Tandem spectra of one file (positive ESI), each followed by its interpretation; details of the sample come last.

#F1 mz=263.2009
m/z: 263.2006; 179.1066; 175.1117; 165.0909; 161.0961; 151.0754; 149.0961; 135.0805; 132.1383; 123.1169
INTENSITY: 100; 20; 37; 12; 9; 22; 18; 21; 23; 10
Ion formula C17H27O2+; adduct and structure open. (p = 0.99). Retention time: 19.0 min.
Peaks:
- 123.1169: C9H15+
- 135.0805: C9H11O+
- 149.0961: C10H13O+
- 151.0754: C9H11O2+
- 161.0961: C11H13O+
- 165.0909: C10H13O2+ loss of C7H14
- 175.1117: C12H15O+ loss of C5H12O
- 179.1066: C11H15O2+ loss of C6H12
- 263.2006: C17H27O2+ precursor

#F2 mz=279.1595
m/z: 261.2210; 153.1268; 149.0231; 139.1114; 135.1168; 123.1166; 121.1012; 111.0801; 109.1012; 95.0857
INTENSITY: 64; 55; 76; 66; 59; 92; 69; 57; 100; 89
Ion C16H23O4+, likely [M+H]+ of C16H22O4; structure open. (p = 0.95). Retention time: 23.9 min.
Possible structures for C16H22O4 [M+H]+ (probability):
- Dibutyl phthalate, CCCCOC(=O)c1ccccc1C(=O)OCCCC (0.15)
- Diisobutyl phthalate, CC(C)COC(=O)c1ccccc1C(=O)OCC(C)C (0.09)
- MEHP, CCCCC(CC)COC(=O)c1ccccc1C(=O)O (0.05)
- something else (0.71)
Peaks:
- 95.0857: C7H11+
- 109.1012: C8H13+
- 111.0801: C7H11O+
- 121.1012: C9H13+
- 123.1166: C9H15+
- 135.1168: C10H15+
- 139.1114: C9H15O+
- 149.0231: C8H5O3+
- 153.1268: C10H17O+

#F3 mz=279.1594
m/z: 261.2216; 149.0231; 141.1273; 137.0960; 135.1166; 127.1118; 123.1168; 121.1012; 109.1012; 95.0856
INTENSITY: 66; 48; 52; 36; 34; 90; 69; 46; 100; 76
Ion C16H23O4+, likely [M+H]+ of C16H22O4; structure open. (p = 0.98). Retention time: 17.4 min.
Peaks:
- 95.0856: C7H11+
- 109.1012: C8H13+
- 121.1012: C9H13+
- 123.1168: C9H15+
- 127.1118: C8H15O+
- 135.1166: C10H15+
- 137.0960: C9H13O+
- 141.1273: C9H17O+
- 149.0231: C8H5O3+

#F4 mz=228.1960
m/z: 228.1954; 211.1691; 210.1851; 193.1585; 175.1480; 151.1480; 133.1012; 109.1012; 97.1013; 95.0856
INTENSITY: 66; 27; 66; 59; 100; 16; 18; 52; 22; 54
Ion formula C13H26NO2+; adduct and structure open. (p = 1.00). Retention time: 21.0 min.
Peaks:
- 95.0856: C7H11+
- 97.1013: C7H13+
- 109.1012: C8H13+
- 133.1012: C10H13+ loss of C3H13NO2
- 151.1480: C11H19+ loss of C2H7NO2
- 175.1480: C13H19+ loss of 2 H2O + NH3
- 193.1585: C13H21O+ loss of H2O + NH3
- 210.1851: C13H24NO+ loss of H2O
- 211.1691: C13H23O2+ loss of NH3
- 228.1954: C13H26NO2+ precursor

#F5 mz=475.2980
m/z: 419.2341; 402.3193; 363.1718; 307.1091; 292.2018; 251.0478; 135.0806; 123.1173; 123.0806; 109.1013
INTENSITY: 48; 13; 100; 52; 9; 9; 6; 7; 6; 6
Ion C28H44O4P+, likely [M+H]+ of C28H43O4P; structure open. Class: Organic phosphoric acids and derivatives. (p = 0.93). Retention time: 20.5 min.
Possible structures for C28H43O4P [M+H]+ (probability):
- bis(2,4-ditert-butylphenyl) hydrogen phosphate, CC(C)(C)c1ccc(OP(=O)(O)Oc2ccc(C(C)(C)C)cc2C(C)(C)C)c(C(C)(C)C)c1 (0.53)
- something else (0.47)
Peaks:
- 109.1013: C8H13+
- 123.0806: C8H11O+
- 123.1173: C9H15+
- 135.0806: C9H11O+
- 307.1091: C16H20O4P+
- 363.1718: C20H28O4P+
- 419.2341: C24H36O4P+ loss of C4H8

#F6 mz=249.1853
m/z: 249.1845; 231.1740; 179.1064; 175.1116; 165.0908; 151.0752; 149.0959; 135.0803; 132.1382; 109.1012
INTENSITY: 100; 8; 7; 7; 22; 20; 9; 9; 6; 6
Ion C16H25O2+, likely [M+H]+ of C16H24O2; structure open. Class: Organooxygen compounds. (p = 0.96). Retention time: 17.2 min.
Peaks:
- 109.1012: C8H13+
- 135.0803: C9H11O+
- 149.0959: C10H13O+
- 151.0752: C9H11O2+ loss of C7H14
- 165.0908: C10H13O2+ loss of C6H12
- 175.1116: C12H15O+ loss of C4H10O
- 179.1064: C11H15O2+ loss of C5H10
- 231.1740: C16H23O+ loss of H2O
- 249.1845: C16H25O2+ precursor

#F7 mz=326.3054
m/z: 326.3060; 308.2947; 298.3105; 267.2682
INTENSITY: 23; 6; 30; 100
Ion C20H40NO2+, likely [M+H]+ of C20H39NO2; structure open. (p = 0.74). Retention time: 24.1 min.
Possible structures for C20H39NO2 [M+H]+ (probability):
- N-(2-oxoethyl)octadecanamide, CCCCCCCCCCCCCCCCCC(=O)NCC=O (0.18)
- something else (0.82)
Peaks:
- 267.2682: C18H35O+ loss of C2H5NO
- 298.3105: C19H40NO+ loss of CO
- 308.2947: C20H38NO+ loss of H2O
- 326.3060: C20H40NO2+ precursor

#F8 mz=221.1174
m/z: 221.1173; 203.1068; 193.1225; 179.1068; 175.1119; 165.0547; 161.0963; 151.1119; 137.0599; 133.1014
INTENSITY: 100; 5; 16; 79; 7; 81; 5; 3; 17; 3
Ion formula C13H17O3+; adduct and structure open. (p = 1.00). Retention time: 11.3 min.
Peaks:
- 137.0599: C8H9O2+ loss of C5H8O
- 161.0963: C11H13O+ loss of C2H4O2
- 165.0547: C9H9O3+ loss of C4H8
- 175.1119: C12H15O+ loss of CH2O2
- 179.1068: C11H15O2+ loss of C2H2O
- 193.1225: C12H17O2+ loss of CO
- 203.1068: C13H15O2+ loss of H2O
- 221.1173: C13H17O3+ precursor

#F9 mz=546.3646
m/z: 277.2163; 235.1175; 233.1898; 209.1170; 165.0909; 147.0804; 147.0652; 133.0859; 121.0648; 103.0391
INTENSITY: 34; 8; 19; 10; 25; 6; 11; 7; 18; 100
Ion C28H52NO9+, likely [M+NH4]+ of C28H48O9; structure open. Class: Benzene and substituted derivatives. (p = 0.99). Retention time: 16.0 min.
Possible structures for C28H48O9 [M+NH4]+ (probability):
- CC(C)(C)CC(C)(C)c1ccc(OCCOCCOCCOCCOCCOCCOCC(=O)O)cc1 (in silico) (0.21)
- something else (0.79)
Peaks:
- 103.0391: C4H7O3+
- 121.0648: C8H9O+
- 133.0859: C6H13O3+
- 147.0652: C6H11O4+
- 147.0804: C10H11O+
- 165.0909: C10H13O2+
- 209.1170: C12H17O3+
- 233.1898: C16H25O+
- 235.1175: C10H19O6+
- 277.2163: C18H29O2+

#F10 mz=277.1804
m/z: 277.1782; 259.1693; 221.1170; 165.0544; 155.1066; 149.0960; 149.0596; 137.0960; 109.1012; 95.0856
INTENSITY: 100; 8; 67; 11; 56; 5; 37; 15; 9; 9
Ion formula C17H25O3+; adduct and structure open. (p = 0.97). Retention time: 11.2 min.
Peaks:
- 95.0856: C7H11+
- 109.1012: C8H13+
- 137.0960: C9H13O+
- 149.0596: C9H9O2+
- 149.0960: C10H13O+
- 155.1066: C9H15O2+
- 165.0544: C9H9O3+
- 221.1170: C13H17O3+ loss of C4H8
- 259.1693: C17H23O2+ loss of H2O
- 277.1782: C17H25O3+ precursor

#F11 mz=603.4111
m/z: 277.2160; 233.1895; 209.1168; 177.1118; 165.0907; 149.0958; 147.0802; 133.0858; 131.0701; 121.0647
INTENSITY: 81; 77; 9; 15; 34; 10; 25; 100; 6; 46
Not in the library, but it fragments like Nonoxynol-9 (CCCCCCCCCc1ccc(OCCOCCOCCOCCOCCOCCOCCOCCOCCO)cc1) offset by -14.0157 = -CH2. Ion C32H59O10+, neutral C32H58O10. Probably one CH2 fewer (demethylated form or lower homolog); the site is not known. The scaffold is a hypothesis. Retention time: 13.5 min.
Peaks:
- 121.0647: C8H9O+
- 133.0858: C6H13O3+
- 147.0802: C10H11O+
- 165.0907: C10H13O2+
- 177.1118: C8H17O4+
- 209.1168: C12H17O3+
- 233.1895: C16H25O+
- 277.2160: C18H29O2+

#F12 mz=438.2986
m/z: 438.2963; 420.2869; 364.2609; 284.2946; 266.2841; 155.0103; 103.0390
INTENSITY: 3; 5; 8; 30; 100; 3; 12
[M+H]+ of LPE O-16:1, C21H44NO6P; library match, given at the level the spectrum supports. Double-bond position and branching are not determined. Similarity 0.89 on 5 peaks. Retention time: 21.8 min.
Peaks:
- 155.0103: C3H8O5P+
- 266.2841: C18H36N+
- 284.2946: C18H38NO+
- 364.2609: C18H39NO4P+ loss of C3H6O2
- 420.2869: C21H43NO5P+ loss of H2O
- 438.2963: C21H45NO6P+ precursor

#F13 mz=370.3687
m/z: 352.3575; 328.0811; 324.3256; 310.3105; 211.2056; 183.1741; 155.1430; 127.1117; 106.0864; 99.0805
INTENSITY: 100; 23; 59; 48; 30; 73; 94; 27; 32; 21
Ion formula C23H48NO2+; adduct and structure open. (p = 0.98). Retention time: 24.0 min.
Possible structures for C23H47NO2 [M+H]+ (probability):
- CCCCCCCCCCCCCCCCCNCCCCCC(=O)O (0.05)
- 2-[2-hydroxyethyl(nonadec-1-enyl)amino]ethanol, CCCCCCCCCCCCCCCCCC=CN(CCO)CCO (0.05)
- something else (0.90)
Peaks:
- 99.0805: C6H11O+
- 106.0864: C4H12NO2+
- 127.1117: C8H15O+
- 155.1430: C10H19O+
- 183.1741: C12H23O+
- 211.2056: C14H27O+
- 310.3105: C20H40NO+ loss of C3H8O
- 324.3256: C21H42NO+ loss of C2H6O
- 352.3575: C23H46NO+ loss of H2O

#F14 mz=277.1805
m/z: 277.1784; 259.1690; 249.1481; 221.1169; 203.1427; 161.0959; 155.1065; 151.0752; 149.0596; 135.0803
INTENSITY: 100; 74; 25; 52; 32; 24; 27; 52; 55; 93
Ion formula C17H25O3+; adduct and structure open. (p = 0.99). Retention time: 12.4 min.
Peaks:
- 135.0803: C9H11O+
- 149.0596: C9H9O2+
- 151.0752: C9H11O2+
- 155.1065: C9H15O2+
- 161.0959: C11H13O+
- 203.1427: C14H19O+ loss of C3H6O2
- 221.1169: C13H17O3+ loss of C4H8
- 249.1481: C15H21O3+ loss of C2H4
- 259.1690: C17H23O2+ loss of H2O
- 277.1784: C17H25O3+ precursor

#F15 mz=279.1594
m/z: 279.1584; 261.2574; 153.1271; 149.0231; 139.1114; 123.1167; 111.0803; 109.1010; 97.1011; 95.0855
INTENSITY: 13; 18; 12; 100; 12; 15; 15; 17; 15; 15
Ion C16H23O4+, likely [M+H]+ of C16H22O4; structure open. (p = 0.99). Retention time: 25.4 min.
Possible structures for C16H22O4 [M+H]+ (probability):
- Dibutyl phthalate, CCCCOC(=O)c1ccccc1C(=O)OCCCC (0.15)
- Diisobutyl phthalate, CC(C)COC(=O)c1ccccc1C(=O)OCC(C)C (0.09)
- MEHP, CCCCC(CC)COC(=O)c1ccccc1C(=O)O (0.05)
- something else (0.71)
Peaks:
- 95.0855: C7H11+
- 97.1011: C7H13+
- 109.1010: C8H13+
- 111.0803: C7H11O+
- 123.1167: C9H15+
- 139.1114: C9H15O+
- 149.0231: C8H5O3+
- 153.1271: C10H17O+
- 279.1584: C16H23O4+ precursor

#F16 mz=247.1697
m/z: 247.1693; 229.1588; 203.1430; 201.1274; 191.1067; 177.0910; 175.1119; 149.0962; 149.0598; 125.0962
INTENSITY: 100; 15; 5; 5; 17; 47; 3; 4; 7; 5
Ion formula C16H23O2+; adduct and structure open. (p = 1.00). Retention time: 12.2 min.
Peaks:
- 125.0962: C8H13O+
- 149.0598: C9H9O2+ loss of C7H14
- 149.0962: C10H13O+ loss of C6H10O
- 175.1119: C12H15O+ loss of C4H8O
- 177.0910: C11H13O2+ loss of C5H10
- 191.1067: C12H15O2+ loss of C4H8
- 201.1274: C14H17O+ loss of C2H6O
- 203.1430: C14H19O+ loss of C2H4O
- 229.1588: C16H21O+ loss of H2O
- 247.1693: C16H23O2+ precursor

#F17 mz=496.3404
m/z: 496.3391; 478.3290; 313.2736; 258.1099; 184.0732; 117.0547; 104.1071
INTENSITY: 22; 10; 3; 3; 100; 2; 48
Lipid: LPC 16:0 (C24H50NO7P, [M+H]+). Retention time: 20.3 min.
Peaks:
- 104.1071: C5H14NO+
- 184.0732: C5H15NO4P+
- 478.3290: C24H49NO6P+ loss of H2O
- 496.3391: C24H51NO7P+ precursor

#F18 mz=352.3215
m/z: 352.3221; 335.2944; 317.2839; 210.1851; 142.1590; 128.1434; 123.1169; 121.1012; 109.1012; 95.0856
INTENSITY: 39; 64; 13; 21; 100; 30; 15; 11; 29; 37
Ion formula C22H42NO2+; adduct and structure open. (p = 0.95). Retention time: 20.8 min.
Peaks:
- 95.0856: C7H11+
- 109.1012: C8H13+
- 121.1012: C9H13+
- 123.1169: C9H15+
- 128.1434: C8H18N+
- 142.1590: C9H20N+
- 210.1851: C13H24NO+
- 317.2839: C22H37O+ loss of H2O + NH3
- 335.2944: C22H39O2+ loss of NH3
- 352.3221: C22H42NO2+ precursor

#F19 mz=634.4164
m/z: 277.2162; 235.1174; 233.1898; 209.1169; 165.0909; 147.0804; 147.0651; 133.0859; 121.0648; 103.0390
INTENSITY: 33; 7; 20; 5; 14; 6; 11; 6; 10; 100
Ion C32H60NO11+, likely [M+NH4]+ of C32H56O11; structure open. (p = 0.92). Retention time: 15.3 min.
Possible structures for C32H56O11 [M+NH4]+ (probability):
- CC(C)(C)CC(C)(C)c1ccc(OCCOCCOCCOCCOCCOCCOCCOCCOCC(=O)O)cc1 (in silico) (0.16)
- CCCCCCCCc1ccc(OCCOCCOCCOCCOCCOCCOCCOCCOCC(=O)O)cc1 (0.07)
- CCCCCCCCc1ccccc1OCCOCCOCCOCCOCCOCCOCCOCCOCC(=O)O (0.04)
- something else (0.73)
Peaks:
- 103.0390: C4H7O3+
- 121.0648: C8H9O+
- 133.0859: C6H13O3+
- 147.0651: C6H11O4+
- 147.0804: C10H11O+
- 165.0909: C10H13O2+
- 209.1169: C12H17O3+
- 233.1898: C16H25O+
- 235.1174: C10H19O6+
- 277.2162: C18H29O2+

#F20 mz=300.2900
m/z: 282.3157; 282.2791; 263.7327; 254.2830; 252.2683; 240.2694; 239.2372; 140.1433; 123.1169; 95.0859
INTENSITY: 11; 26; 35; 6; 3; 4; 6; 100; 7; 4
Ion C18H38NO2+, likely [M+H]+ of C18H37NO2; structure open. (p = 1.00). Retention time: 20.5 min.
Peaks:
- 95.0859: C7H11+
- 123.1169: C9H15+
- 140.1433: C9H18N+
- 239.2372: C16H31O+ loss of C2H7NO
- 254.2830: C17H36N+ loss of CH2O2
- 282.2791: C18H36NO+ loss of H2O

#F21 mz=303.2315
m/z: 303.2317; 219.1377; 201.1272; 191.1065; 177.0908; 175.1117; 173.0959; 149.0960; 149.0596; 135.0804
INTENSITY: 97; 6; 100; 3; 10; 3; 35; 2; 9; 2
Ion formula C20H31O2+; adduct and structure open. (p = 0.99). Retention time: 23.3 min.
Peaks:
- 149.0596: C9H9O2+
- 173.0959: C12H13O+
- 177.0908: C11H13O2+
- 201.1272: C14H17O+
- 219.1377: C14H19O2+ loss of C6H12
- 303.2317: C20H31O2+ precursor

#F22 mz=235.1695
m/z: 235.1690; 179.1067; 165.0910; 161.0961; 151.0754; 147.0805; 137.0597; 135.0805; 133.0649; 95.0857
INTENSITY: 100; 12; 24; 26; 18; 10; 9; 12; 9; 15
Ion C15H23O2+, likely [M+H]+ of C15H22O2; structure open. (p = 0.95). Retention time: 15.9 min.
Peaks:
- 95.0857: C7H11+
- 133.0649: C9H9O+
- 135.0805: C9H11O+
- 137.0597: C8H9O2+ loss of C7H14
- 147.0805: C10H11O+ loss of C5H12O
- 151.0754: C9H11O2+ loss of C6H12
- 161.0961: C11H13O+ loss of C4H10O
- 165.0910: C10H13O2+ loss of C5H10
- 179.1067: C11H15O2+ loss of C4H8
- 235.1690: C15H23O2+ precursor

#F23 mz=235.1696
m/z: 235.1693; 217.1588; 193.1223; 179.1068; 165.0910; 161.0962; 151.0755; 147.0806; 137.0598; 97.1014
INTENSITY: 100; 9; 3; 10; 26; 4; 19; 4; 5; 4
Ion C15H23O2+, likely [M+H]+ of C15H22O2; structure open. (p = 0.97). Retention time: 14.8 min.
Peaks:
- 97.1014: C7H13+
- 137.0598: C8H9O2+ loss of C7H14
- 147.0806: C10H11O+ loss of C5H12O
- 151.0755: C9H11O2+ loss of C6H12
- 161.0962: C11H13O+ loss of C4H10O
- 165.0910: C10H13O2+ loss of C5H10
- 179.1068: C11H15O2+ loss of C4H8
- 193.1223: C12H17O2+ loss of C3H6
- 217.1588: C15H21O+ loss of H2O
- 235.1693: C15H23O2+ precursor

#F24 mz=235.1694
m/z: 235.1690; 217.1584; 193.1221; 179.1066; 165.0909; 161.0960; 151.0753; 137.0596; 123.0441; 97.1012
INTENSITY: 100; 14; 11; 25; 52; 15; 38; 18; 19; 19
Ion C15H23O2+, likely [M+H]+ of C15H22O2; structure open. (p = 0.93). Retention time: 18.5 min.
Peaks:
- 97.1012: C7H13+
- 123.0441: C7H7O2+
- 137.0596: C8H9O2+ loss of C7H14
- 151.0753: C9H11O2+ loss of C6H12
- 161.0960: C11H13O+ loss of C4H10O
- 165.0909: C10H13O2+ loss of C5H10
- 179.1066: C11H15O2+ loss of C4H8
- 193.1221: C12H17O2+ loss of C3H6
- 217.1584: C15H21O+ loss of H2O
- 235.1690: C15H23O2+ precursor

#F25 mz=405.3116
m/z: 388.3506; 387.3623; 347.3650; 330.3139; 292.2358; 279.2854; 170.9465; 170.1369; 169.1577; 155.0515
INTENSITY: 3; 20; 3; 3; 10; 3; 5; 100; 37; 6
No confident match or formula. Retention time: 13.4 min.

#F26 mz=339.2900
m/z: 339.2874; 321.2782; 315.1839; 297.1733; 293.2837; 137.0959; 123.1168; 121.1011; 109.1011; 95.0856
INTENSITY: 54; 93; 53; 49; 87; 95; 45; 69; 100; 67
Ion formula C21H39O3+; adduct and structure open. (p = 1.00). Retention time: 20.1 min.
Peaks:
- 95.0856: C7H11+
- 109.1011: C8H13+
- 121.1011: C9H13+
- 123.1168: C9H15+
- 137.0959: C9H13O+
- 293.2837: C20H37O+ loss of CH2O2
- 321.2782: C21H37O2+ loss of H2O
- 339.2874: C21H39O3+ precursor

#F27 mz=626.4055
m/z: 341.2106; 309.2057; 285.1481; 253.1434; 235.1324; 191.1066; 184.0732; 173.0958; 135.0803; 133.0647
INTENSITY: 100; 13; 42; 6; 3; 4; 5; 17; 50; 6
Ion C37H56NO7+, likely [M+NH4]+ of C37H52O7; structure open. (p = 0.95). Retention time: 22.0 min.
Peaks:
- 133.0647: C9H9O+
- 135.0803: C9H11O+
- 173.0958: C12H13O+
- 253.1434: C14H21O4+
- 285.1481: C18H21O3+
- 309.2057: C18H29O4+
- 341.2106: C22H29O3+

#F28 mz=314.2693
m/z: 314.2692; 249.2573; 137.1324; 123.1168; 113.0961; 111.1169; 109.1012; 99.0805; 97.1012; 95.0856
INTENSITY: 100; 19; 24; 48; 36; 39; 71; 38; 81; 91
Ion C18H36NO3+, likely [M+H]+ of C18H35NO3; structure open. (p = 0.82). Retention time: 22.7 min.
Peaks:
- 95.0856: C7H11+
- 97.1012: C7H13+
- 99.0805: C6H11O+
- 109.1012: C8H13+
- 111.1169: C8H15+
- 113.0961: C7H13O+
- 123.1168: C9H15+
- 137.1324: C10H17+
- 314.2692: C18H36NO3+ precursor

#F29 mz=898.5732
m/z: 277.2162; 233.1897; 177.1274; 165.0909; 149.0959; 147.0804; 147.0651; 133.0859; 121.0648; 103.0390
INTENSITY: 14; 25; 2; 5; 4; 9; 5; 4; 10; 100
Ion C44H84NO17+, likely [M+NH4]+ of C44H80O17; structure open. (p = 0.97). Retention time: 14.0 min.
Possible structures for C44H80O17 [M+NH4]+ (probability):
- CCCCCCCCc1ccc(OCCOCCOCCOCCOCCOCCOCCOCCOCCOCCOCCOCCOCCOCCOCC(=O)O)cc1 (0.23)
- CC(C)(C)CC(C)(C)c1ccc(OCCOCCOCCOCCOCCOCCOCCOCCOCCOCCOCCOCCOCCOCCOCC(=O)O)cc1 (in silico) (0.09)
- something else (0.68)
Peaks:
- 103.0390: C4H7O3+
- 121.0648: C8H9O+
- 133.0859: C6H13O3+
- 147.0651: C6H11O4+
- 147.0804: C10H11O+
- 165.0909: C10H13O2+
- 233.1897: C16H25O+
- 277.2162: C18H29O2+

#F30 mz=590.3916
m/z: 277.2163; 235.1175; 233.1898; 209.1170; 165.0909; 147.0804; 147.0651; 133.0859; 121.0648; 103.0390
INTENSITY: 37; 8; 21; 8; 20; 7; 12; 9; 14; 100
Ion C30H56NO10+, likely [M+NH4]+ of C30H52O10; structure open. (p = 0.98). Retention time: 15.6 min.
Possible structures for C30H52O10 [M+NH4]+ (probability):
- CC(C)(C)CC(C)(C)c1ccc(OCCOCCOCCOCCOCCOCCOCCOCC(=O)O)cc1 (in silico) (0.20)
- CCCCCCCCc1ccc(OCCOCCOCCOCCOCCOCCOCCOCC(=O)O)cc1 (0.08)
- something else (0.72)
Peaks:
- 103.0390: C4H7O3+
- 121.0648: C8H9O+
- 133.0859: C6H13O3+
- 147.0651: C6H11O4+
- 147.0804: C10H11O+
- 165.0909: C10H13O2+
- 209.1170: C12H17O3+
- 233.1898: C16H25O+
- 235.1175: C10H19O6+
- 277.2163: C18H29O2+

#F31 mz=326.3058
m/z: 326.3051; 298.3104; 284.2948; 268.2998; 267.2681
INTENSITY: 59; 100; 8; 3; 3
Ion formula C20H40NO2+; adduct and structure open. (p = 1.00). Retention time: 21.3 min.
Peaks:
- 284.2948: C18H38NO+ loss of C2H2O
- 298.3104: C19H40NO+ loss of CO
- 326.3051: C20H40NO2+ precursor

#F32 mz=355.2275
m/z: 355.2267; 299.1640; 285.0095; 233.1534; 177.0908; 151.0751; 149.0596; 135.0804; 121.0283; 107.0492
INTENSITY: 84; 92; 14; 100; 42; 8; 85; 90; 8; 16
Ion C23H31O3+, likely [M+H]+ of C23H30O3; structure open. (p = 0.98). Retention time: 20.0 min.
Peaks:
- 107.0492: C7H7O+
- 121.0283: C7H5O2+
- 135.0804: C9H11O+
- 149.0596: C9H9O2+
- 151.0751: C9H11O2+
- 177.0908: C11H13O2+
- 233.1534: C15H21O2+
- 299.1640: C19H23O3+ loss of C4H8
- 355.2267: C23H31O3+ precursor

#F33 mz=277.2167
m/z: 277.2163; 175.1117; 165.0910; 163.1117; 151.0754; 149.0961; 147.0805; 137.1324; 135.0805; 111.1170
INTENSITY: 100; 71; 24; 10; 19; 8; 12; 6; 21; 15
Ion formula C18H29O2+; adduct and structure open. (p = 1.00). Retention time: 22.4 min.
Peaks:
- 111.1170: C8H15+
- 135.0805: C9H11O+
- 137.1324: C10H17+
- 147.0805: C10H11O+
- 149.0961: C10H13O+
- 151.0754: C9H11O2+
- 163.1117: C11H15O+
- 165.0910: C10H13O2+
- 175.1117: C12H15O+
- 277.2163: C18H29O2+ precursor

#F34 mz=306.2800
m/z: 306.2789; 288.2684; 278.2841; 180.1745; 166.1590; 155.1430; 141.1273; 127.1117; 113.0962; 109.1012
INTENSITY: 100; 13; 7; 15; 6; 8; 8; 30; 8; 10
Ion formula C20H36NO+; adduct and structure open. (p = 0.98). Retention time: 21.3 min.
Peaks:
- 109.1012: C8H13+
- 113.0962: C7H13O+
- 127.1117: C8H15O+
- 141.1273: C9H17O+
- 155.1430: C10H19O+
- 166.1590: C11H20N+
- 180.1745: C12H22N+
- 278.2841: C19H36N+ loss of CO
- 288.2684: C20H34N+ loss of H2O
- 306.2789: C20H36NO+ precursor

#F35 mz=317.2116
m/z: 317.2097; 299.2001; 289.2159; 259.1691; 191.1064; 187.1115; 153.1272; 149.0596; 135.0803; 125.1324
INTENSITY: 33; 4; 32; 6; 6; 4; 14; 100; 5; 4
Ion formula C20H29O3+; adduct and structure open. (p = 0.99). Retention time: 11.6 min.
Peaks:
- 125.1324: C9H17+
- 135.0803: C9H11O+
- 149.0596: C9H9O2+
- 153.1272: C10H17O+
- 191.1064: C12H15O2+
- 259.1691: C17H23O2+ loss of C3H6O
- 289.2159: C19H29O2+ loss of CO
- 299.2001: C20H27O2+ loss of H2O
- 317.2097: C20H29O3+ precursor

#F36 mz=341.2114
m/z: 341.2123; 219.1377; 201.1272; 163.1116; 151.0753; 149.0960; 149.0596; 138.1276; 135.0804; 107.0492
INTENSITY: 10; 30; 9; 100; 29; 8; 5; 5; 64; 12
Ion formula C22H29O3+; adduct and structure open. (p = 1.00). Retention time: 17.5 min.
Peaks:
- 107.0492: C7H7O+
- 135.0804: C9H11O+
- 149.0596: C9H9O2+
- 149.0960: C10H13O+
- 151.0753: C9H11O2+
- 163.1116: C11H15O+
- 201.1272: C14H17O+
- 219.1377: C14H19O2+
- 341.2123: C22H29O3+ precursor

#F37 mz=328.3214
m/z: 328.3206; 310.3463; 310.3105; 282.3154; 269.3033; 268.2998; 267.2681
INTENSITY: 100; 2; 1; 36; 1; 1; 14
Ion C20H42NO2+, likely [M+H]+ of C20H41NO2; structure open. (p = 0.96). Retention time: 25.2 min.
Possible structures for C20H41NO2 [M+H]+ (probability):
- NAE 18:0, CCCCCCCCCCCCCCCCCC(=O)NCCO (0.14)
- something else (0.86)
Peaks:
- 267.2681: C18H35O+ loss of C2H7NO
- 282.3154: C19H40N+ loss of CH2O2
- 328.3206: C20H42NO2+ precursor

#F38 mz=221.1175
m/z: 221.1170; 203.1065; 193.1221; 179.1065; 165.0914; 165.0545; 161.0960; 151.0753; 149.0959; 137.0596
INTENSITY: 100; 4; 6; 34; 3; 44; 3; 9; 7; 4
Ion formula C13H17O3+; adduct and structure open. (p = 1.00). Retention time: 12.4 min.
Peaks:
- 137.0596: C8H9O2+ loss of C5H8O
- 149.0959: C10H13O+ loss of C3H4O2
- 151.0753: C9H11O2+ loss of C4H6O
- 161.0960: C11H13O+ loss of C2H4O2
- 165.0545: C9H9O3+ loss of C4H8
- 165.0914: C10H13O2+ loss of C3H4O
- 179.1065: C11H15O2+ loss of C2H2O
- 193.1221: C12H17O2+ loss of CO
- 203.1065: C13H15O2+ loss of H2O
- 221.1170: C13H17O3+ precursor

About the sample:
Source: Homo sapiens
Mass spectrometer: LTQ Orbitrap Velos
Study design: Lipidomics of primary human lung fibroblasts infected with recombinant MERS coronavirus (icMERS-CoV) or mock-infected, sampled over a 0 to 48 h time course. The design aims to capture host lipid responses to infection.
Sample: time: 48 h; method: lipidomics LC-MS/MS, HSST3 column, positive mode; material: primary lung fibroblasts; treatment: mock infection (control)
Dataset: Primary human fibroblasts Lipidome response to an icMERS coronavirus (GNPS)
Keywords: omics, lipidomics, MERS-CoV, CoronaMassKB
